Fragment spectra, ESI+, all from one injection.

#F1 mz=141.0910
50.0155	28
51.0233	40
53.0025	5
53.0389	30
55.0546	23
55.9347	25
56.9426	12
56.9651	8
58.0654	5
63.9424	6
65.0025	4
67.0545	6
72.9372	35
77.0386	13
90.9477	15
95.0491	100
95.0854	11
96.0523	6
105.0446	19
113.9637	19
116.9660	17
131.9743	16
Likely formula C8H12O2 ([M+H]+, ion C8H13O2+). Confidence 0.97. RT = 322 s.
Fragment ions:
- 50.0155 C4H2+•
- 51.0233 C4H3+ loss of C4H10O2
- 53.0025 C3HO+ loss of C5H12O
- 53.0389 C4H5+ loss of C4H8O2
- 55.0546 C4H7+ loss of C4H6O2
- 65.0025 C4HO+ loss of C4H12O
- 67.0545 C5H7+ loss of C3H6O2
- 77.0386 C6H5+ loss of C2H8O2
- 95.0491 C6H7O+ loss of C2H6O
- 95.0854 C7H11+ loss of CH2O2

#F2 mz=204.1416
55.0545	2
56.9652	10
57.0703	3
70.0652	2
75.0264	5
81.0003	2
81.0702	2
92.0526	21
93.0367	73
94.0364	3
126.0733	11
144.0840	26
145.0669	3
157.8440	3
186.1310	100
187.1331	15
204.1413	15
Ion formula probably C10H22NOS+. Confidence 0.75. RT = 340 s.
Fragment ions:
- 75.0264 C3H7S+
- 92.0526 C3H10NS+
- 93.0367 C3H9OS+
- 144.0840 C7H14NS+ loss of C3H8O
- 186.1310 C10H20NS+ loss of H2O
- 204.1413 C10H22NOS+ (precursor)

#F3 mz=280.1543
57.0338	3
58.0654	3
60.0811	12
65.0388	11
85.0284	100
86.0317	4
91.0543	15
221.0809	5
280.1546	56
Phenylacetyl-carnitine, C15H22NO4, [M]+, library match (level 2). SMILES C[N+](C)(C)CC(CC(=O)O)OC(=O)Cc1ccccc1. RT = 345 s.
Fragment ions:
- 60.0811 C3H10N+ protonated trimethylamine
- 85.0284 C4H5O2+ acylcarnitine marker
- 91.0543 C7H7+ benzyl/tropylium
- 221.0809 C12H13O4+ loss of C3H9N
- 280.1546 C15H22NO4+ (precursor)

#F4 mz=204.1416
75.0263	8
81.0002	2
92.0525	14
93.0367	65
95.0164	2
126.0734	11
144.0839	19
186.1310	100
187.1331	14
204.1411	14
Ion formula probably C10H22NOS+. Confidence 0.75. RT = 364 s.
Fragment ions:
- 75.0263 C3H7S+
- 92.0525 C3H10NS+
- 93.0367 C3H9OS+
- 144.0839 C7H14NS+ loss of C3H8O
- 186.1310 C10H20NS+ loss of H2O
- 204.1411 C10H22NOS+ (precursor)

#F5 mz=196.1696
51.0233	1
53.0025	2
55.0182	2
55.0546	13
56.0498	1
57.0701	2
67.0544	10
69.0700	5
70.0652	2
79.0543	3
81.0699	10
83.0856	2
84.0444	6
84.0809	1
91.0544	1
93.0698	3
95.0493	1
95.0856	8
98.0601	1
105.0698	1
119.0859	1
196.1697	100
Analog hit: N-Octyl-2-pyrrolidone | CCCCCCCCN1CCCC1=O | [M+H]+ | delta -2.0157 | -H2. 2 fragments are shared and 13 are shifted. That gives C12H21NO ([M+H]+). Likely change: two fewer hydrogens (one more ring or double bond). Treat the relationship as a lead only. RT = 378 s.
Fragment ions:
- 55.0546 C4H7+
- 57.0701 C4H9+
- 67.0544 C5H7+
- 69.0700 C5H9+
- 70.0652 C4H8N+
- 79.0543 C6H7+
- 81.0699 C6H9+
- 83.0856 C6H11+
- 84.0444 C4H6NO+
- 91.0544 C7H7+
- 93.0698 C7H9+
- 95.0493 C6H7O+
- 95.0856 C7H11+
- 98.0601 C5H8NO+ loss of C7H14
- 105.0698 C8H9+ loss of C4H13NO
- 119.0859 C9H11+ loss of C3H11NO
- 196.1697 C12H22NO+ (precursor)

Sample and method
Organism or sample type: Homo sapiens
Mass spectrometer: Q Exactive
This injection: clinical group: first episode psychosis; method: 10 uL injection; material: plasma
Project: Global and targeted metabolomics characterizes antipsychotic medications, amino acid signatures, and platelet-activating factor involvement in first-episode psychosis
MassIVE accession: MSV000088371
